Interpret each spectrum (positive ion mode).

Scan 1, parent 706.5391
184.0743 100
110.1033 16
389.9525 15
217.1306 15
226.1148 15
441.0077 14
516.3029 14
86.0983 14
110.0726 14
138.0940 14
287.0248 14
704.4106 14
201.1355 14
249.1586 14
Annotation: PC 30:0, C38H76NO8P, [M+H]+; phosphatidylcholine by its class-specific fragments. tR 382 s.

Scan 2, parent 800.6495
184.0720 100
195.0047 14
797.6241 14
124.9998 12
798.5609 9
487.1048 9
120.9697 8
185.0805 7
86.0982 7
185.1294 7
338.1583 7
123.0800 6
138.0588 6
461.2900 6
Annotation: [M+H]+ of PC O-38:2, C46H90NO7P (rule-based lipid annotation). tR 516 s.
Peaks:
123.0800 C8H11O+
124.9998 C2H6O4P+
185.0805 C9H13O4+
195.0047 C5H8O6P+

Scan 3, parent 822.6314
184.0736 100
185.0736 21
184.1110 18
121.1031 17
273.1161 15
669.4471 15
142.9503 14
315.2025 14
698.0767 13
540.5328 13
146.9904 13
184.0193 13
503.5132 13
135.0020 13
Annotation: Level 3: PC O-40:5 | C48H88NO7P | [M+H]+. tR 481 s.
Peaks:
184.1110 C13H14N+
273.1161 C19H15NO+•
540.5328 C34H70NO3+

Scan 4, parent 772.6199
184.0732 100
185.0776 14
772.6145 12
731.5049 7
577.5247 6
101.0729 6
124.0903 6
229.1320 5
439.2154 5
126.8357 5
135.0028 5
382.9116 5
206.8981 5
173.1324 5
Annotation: Level 3: PC O-36:2 | C44H86NO7P | [M+H]+. Only the total of carbons and double bonds is known. tR 624 s.
Peaks:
173.1324 C13H17+
772.6145 C44H87NO7P+ (precursor)

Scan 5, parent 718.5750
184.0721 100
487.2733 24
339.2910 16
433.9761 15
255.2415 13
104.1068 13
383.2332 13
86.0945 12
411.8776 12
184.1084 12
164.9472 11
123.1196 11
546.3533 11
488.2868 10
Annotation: [M+H]+ of PC O-32:1, C40H80NO7P (rule-based lipid annotation). tR 448 s.
Peaks:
104.1068 C5H14NO+
184.1084 C6H19NO3P+
339.2910 C21H39O3+
383.2332 C21H36O4P+

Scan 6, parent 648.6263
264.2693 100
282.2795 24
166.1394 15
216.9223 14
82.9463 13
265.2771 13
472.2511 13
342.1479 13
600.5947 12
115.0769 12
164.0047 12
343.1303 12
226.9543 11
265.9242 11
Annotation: [M+H]+ of Cer 18:1;O2/24:1, C42H81NO3 (rule-based lipid annotation). Double-bond positions are not determined. tR 743 s.
Peaks:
264.2693 C18H34N+
282.2795 C18H36NO+

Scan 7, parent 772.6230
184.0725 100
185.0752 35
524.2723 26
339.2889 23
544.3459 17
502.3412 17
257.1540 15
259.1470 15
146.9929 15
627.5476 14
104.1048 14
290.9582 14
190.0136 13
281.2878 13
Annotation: [M+H]+ of PC O-36:2, C44H86NO7P (rule-based lipid annotation). tR 412 s.
Peaks:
257.1540 C17H21O2+
339.2889 C21H39O3+
627.5476 C38H76O4P+

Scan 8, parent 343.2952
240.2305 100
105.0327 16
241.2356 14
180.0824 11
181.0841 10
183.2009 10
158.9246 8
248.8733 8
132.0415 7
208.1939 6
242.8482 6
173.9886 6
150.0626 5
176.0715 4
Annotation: Ion formula C19H39N2O3+; adduct and structure open. Likely class: Carboxylic acids and derivatives. tR 327 s.
Peaks:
105.0327 C7H5O+
240.2305 C15H30NO+

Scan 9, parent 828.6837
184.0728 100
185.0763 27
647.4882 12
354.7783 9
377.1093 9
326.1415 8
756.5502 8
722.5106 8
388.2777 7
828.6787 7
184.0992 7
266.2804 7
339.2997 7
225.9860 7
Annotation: [M+H]+ of PC O-40:2, C48H94NO7P (rule-based lipid annotation). Only the total of carbons and double bonds is known. tR 531 s.

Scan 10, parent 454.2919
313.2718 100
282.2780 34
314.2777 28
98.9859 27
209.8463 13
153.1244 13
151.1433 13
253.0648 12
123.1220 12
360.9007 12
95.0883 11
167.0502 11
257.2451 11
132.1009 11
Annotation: Lipid: LPE 16:0 (C21H44NO7P, [M+H]+). The spectrum gives chain length, not branching or attachment site. tR 402 s.
Peaks:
132.1009 C6H14NO2+
167.0502 C12H7O+
282.2780 C18H36NO+
313.2718 C19H37O3+

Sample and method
Species: Homo sapiens
Acquired on: maXis
Preparation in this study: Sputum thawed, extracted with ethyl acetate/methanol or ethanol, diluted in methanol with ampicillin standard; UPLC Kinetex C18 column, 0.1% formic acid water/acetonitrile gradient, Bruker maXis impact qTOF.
This injection: method: C18 reversed-phase, positive ESI, maXis qTOF; material: sputum
Dataset: Cross Sectional CF Sputum Samples
Repository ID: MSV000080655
